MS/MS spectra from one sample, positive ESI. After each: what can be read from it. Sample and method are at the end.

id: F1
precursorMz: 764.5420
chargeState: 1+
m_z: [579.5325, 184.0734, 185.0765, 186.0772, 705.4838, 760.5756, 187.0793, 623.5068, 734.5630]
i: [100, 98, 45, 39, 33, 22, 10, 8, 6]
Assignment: phosphatidylserine; PS 34:0; C40H78NO10P; [M+H]+. Retention time: 6.7 min.

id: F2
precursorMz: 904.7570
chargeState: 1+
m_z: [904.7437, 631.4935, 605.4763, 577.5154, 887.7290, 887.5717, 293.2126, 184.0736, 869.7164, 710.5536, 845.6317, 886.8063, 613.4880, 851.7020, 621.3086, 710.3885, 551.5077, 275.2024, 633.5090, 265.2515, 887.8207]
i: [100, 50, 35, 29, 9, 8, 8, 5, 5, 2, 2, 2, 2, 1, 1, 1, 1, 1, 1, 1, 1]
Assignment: Level 3: C55H98O8 | [M+NH4]+ | TG 52:4;O2 or isomer. Belongs to triacylglycerol. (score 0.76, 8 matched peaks). Retention time: 9.0 min.

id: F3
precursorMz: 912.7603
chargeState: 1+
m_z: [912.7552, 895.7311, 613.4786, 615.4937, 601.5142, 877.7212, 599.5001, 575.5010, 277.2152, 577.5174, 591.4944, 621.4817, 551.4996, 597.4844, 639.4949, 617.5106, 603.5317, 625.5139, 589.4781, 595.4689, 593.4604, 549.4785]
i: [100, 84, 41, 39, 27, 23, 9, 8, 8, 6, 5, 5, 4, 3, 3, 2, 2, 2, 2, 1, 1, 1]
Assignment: Precursor ion composition C57H102NO7+; no structure assigned. Retention time: 9.3 min.

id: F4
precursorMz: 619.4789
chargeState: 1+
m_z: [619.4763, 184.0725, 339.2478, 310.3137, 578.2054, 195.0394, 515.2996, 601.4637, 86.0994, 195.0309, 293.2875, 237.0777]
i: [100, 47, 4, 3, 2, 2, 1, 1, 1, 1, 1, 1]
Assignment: sphingomyelin; SM 28:1;O2; C33H67N2O6P; [M+H]+. Sum composition; the individual chains are not resolved. Retention time: 3.7 min.

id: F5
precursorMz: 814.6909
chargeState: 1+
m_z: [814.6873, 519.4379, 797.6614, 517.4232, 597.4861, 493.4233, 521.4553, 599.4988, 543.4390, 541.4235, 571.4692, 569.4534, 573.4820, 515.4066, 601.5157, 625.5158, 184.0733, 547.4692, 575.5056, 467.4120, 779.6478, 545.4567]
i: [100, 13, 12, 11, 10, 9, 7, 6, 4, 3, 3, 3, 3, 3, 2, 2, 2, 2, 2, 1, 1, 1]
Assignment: Precursor ion composition C51H92NO6+; no structure assigned. Retention time: 9.6 min.

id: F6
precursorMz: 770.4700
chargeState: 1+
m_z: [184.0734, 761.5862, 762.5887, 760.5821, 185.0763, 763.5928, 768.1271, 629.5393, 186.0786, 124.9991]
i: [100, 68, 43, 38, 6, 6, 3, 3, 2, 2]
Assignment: Fragments are those of a phosphatidylcholine. Mass fits PC 36:10, C44H68NO8P, as [M+H]+. Retention time: 6.9 min.

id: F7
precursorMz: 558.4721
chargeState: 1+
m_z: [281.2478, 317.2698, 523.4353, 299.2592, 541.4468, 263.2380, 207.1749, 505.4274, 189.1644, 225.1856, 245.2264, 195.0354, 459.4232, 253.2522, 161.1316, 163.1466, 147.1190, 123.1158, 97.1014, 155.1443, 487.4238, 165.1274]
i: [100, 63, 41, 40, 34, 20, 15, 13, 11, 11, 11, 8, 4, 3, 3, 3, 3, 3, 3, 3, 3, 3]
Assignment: Best ion formula, uncertain: C32H64NO6+. (p = 0.89). Retention time: 1.8 min.

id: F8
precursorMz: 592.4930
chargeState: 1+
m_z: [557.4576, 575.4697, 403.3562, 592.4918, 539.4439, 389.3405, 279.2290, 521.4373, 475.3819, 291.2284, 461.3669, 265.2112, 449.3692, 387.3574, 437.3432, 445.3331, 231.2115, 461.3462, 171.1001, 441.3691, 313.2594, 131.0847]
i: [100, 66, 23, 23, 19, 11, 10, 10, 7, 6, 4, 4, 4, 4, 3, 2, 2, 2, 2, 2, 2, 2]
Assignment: C36H66NO5+; most likely C36H62O5 as [M+NH4]+. No structure assigned. (p = 0.92). Retention time: 2.7 min.

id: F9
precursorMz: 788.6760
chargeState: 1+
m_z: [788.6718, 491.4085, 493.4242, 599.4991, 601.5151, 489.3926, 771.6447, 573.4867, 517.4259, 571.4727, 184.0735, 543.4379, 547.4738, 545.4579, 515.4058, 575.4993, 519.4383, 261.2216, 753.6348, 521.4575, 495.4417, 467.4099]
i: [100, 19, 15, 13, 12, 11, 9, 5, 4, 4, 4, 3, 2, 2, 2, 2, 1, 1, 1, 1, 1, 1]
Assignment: The ion is C49H90NO6+. (p = 1.00). Retention time: 9.5 min.

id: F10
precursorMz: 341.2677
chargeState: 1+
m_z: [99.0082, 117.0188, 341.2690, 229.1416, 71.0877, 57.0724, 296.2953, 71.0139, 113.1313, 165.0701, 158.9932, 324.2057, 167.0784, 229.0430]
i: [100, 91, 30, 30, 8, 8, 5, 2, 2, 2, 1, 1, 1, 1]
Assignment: The ion is C20H37O4+. Likely class: Fatty Acyls. (p = 1.00). Retention time: 3.5 min.

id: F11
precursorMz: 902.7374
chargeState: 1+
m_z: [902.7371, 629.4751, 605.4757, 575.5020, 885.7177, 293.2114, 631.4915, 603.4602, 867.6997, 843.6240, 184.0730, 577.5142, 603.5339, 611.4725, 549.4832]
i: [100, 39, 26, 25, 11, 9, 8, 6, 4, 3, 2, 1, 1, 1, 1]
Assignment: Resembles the [M+NH4]+ spectrum of TG 50:4;O2 (m/z 876.7287); the precursor differs by +C2H2. (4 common, 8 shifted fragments) Likely C55H96O8, observed as [M+NH4]+. Reads as C2H2 more (two carbons and a double bond). The scaffold is a hypothesis. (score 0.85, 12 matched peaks). Retention time: 8.7 min.

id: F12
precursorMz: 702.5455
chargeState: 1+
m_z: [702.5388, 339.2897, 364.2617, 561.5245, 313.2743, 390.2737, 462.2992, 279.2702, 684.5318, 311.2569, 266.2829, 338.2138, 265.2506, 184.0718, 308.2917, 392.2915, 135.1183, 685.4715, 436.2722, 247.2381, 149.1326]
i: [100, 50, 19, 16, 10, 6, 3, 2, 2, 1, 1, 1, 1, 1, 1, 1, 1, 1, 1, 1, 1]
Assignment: Level 3: C39H76NO7P | [M+H]+ | PE O-34:2 or isomer. Sum composition; the individual chains are not resolved. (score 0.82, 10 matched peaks). Retention time: 7.2 min.

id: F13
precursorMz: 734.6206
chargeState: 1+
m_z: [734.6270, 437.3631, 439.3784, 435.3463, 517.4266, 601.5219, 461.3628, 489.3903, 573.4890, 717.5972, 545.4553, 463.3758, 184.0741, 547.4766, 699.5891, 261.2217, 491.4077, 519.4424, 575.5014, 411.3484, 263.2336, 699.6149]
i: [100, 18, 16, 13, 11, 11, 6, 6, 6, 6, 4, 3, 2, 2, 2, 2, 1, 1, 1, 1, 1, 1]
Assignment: Best ion formula, uncertain: C45H84NO6+. Retention time: 9.1 min.

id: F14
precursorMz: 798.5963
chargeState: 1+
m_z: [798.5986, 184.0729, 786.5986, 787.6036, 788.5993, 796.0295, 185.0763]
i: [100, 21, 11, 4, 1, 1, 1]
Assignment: The ion is C45H85NO8P+. Likely class: Glycerophospholipids. (p = 0.97). Retention time: 6.9 min.

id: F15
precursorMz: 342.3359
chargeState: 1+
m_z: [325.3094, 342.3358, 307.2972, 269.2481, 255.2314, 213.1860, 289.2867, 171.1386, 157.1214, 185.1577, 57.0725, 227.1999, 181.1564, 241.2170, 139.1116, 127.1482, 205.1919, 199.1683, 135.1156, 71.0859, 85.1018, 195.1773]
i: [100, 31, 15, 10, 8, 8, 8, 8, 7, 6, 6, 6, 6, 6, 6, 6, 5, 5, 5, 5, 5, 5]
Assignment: The ion is C21H44NO2+. (p = 0.95). Retention time: 4.1 min.
Candidates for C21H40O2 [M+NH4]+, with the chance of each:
  10-[(1R,2S)-2-octylcyclopropyl]decanoic acid, CCCCCCCCC1CC1CCCCCCCCCC(=O)O, p=10%
  other, p=90%

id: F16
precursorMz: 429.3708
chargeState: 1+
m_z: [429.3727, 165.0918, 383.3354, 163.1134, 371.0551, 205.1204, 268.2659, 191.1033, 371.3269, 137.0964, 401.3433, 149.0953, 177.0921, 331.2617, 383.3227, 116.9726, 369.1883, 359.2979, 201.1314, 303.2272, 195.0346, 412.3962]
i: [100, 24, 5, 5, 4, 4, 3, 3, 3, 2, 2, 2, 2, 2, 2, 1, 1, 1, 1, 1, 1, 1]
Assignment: The ion is C29H49O2+. (p = 0.99). Retention time: 8.0 min.

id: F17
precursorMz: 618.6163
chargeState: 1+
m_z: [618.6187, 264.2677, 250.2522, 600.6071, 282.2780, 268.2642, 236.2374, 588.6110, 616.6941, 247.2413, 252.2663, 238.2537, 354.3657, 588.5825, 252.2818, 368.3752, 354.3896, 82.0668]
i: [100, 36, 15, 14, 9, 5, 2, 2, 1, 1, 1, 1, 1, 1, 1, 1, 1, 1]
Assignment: The ion is C41H80NO2+. (p = 1.00). Retention time: 8.8 min.

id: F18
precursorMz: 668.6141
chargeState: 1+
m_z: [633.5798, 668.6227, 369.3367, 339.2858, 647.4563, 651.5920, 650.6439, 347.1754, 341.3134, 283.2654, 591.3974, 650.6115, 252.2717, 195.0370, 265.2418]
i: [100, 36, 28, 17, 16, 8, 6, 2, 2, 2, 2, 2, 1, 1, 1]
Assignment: C41H82NO5+; most likely C41H78O5 as [M+NH4]+. No structure assigned. Likely class: Glycerolipids. (p = 0.99). Retention time: 9.0 min.

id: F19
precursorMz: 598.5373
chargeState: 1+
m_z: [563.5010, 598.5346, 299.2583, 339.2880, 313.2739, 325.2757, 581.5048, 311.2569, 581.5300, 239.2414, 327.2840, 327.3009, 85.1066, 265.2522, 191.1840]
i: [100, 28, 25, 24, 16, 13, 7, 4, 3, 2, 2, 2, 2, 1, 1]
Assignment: [M+NH4]+ of DG 33:1, C36H68O5 (rule-based lipid annotation). Retention time: 7.8 min.

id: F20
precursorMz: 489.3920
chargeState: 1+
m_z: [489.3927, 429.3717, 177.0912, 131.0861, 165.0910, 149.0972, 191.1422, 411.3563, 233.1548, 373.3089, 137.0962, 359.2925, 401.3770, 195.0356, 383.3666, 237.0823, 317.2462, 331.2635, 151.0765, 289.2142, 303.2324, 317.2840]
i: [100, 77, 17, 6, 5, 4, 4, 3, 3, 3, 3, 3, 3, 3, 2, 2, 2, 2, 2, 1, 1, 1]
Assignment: The ion is C31H53O4+. (p = 0.98). Retention time: 5.8 min.

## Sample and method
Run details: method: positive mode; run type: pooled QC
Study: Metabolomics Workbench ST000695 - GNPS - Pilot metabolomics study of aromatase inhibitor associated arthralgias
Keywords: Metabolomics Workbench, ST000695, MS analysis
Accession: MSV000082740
